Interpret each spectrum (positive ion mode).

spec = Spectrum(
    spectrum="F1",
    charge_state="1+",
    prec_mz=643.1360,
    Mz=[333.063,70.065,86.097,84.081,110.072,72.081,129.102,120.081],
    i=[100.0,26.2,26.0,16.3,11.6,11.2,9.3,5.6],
    label=["","C4H8N+","C5H12N+","C5H10N+","C5H8N3+","C4H10N+","C6H13N2O+","C8H10N+"]
)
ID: Ion formula C24H28N8NaO8S2+; adduct and structure open. Class: Benzene and substituted derivatives. Another ion of the same compound would help confirm this. Estimated probability 0.98. It comes off at 218 s.

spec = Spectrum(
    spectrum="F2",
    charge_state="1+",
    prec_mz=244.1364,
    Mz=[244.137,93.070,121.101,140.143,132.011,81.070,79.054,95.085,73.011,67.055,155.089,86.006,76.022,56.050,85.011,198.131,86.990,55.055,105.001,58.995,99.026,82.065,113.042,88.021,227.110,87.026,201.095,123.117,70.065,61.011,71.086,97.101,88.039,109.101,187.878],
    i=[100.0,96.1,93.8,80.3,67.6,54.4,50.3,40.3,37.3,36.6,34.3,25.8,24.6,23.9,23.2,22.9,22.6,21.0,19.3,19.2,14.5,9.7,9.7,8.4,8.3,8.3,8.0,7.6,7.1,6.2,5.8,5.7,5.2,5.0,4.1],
    label=["C12H22NO2S+ precursor","C7H9+","C9H13+","C9H18N+","C4H6NO2S+","C6H9+","C6H7+","C7H11+","C3H5S+","C5H7+","C9H15S+","C3H4NS+","C2H6NS+","C3H6N+","C4H5S+","C11H20NS+","C3H3OS+","C4H7+","C3H5O2S+","C2H3S+","C5H7S+","C5H8N+","C6H9S+","C3H6NS+","C12H19O2S+","C4H7S+","C10H17O2S+","C9H15+","C4H8N+","C2H5S+","C5H11+","C7H13+","C3H6NO2+","C8H13+",""]
)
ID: Ion formula C12H22NO2S+; adduct and structure open. Estimated probability 0.98. It comes off at 247 s.

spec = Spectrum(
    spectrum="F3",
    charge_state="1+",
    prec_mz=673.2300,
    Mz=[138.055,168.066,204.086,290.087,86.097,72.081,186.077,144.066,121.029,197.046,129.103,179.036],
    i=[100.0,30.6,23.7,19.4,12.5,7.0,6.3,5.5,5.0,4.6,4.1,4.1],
    label=["C7H8NO2+","C8H10NO3+","C8H14NO5+","C11H16NO8+","","","C8H12NO4+","C6H10NO3+","C7H5O2+","C9H9O5+","",""]
)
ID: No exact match. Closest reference: 6'-SLN, CC(=O)NC1C(O)OC(CO)C(OC2OC(COC3(C(=O)O)CC(O)C(NC(C)=O)C(C(O)C(O)CO)O3)C(O)C(O)C2O)C1O ([M+H-H2O]+ 657.2349), shifted by +15.9949 (+O). Ion formula C25H41N2O19+. Most simply an extra oxygen (hydroxylated or oxidized form), position undetermined. Treat the relationship as a lead only. It comes off at 304 s.

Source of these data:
Sample origin: Mus musculus
MS platform: Q Exactive
Preparation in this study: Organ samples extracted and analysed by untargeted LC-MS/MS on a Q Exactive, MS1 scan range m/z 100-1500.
Sample: sex: female
Dataset: ABX 3D Mouse Plates 22-28
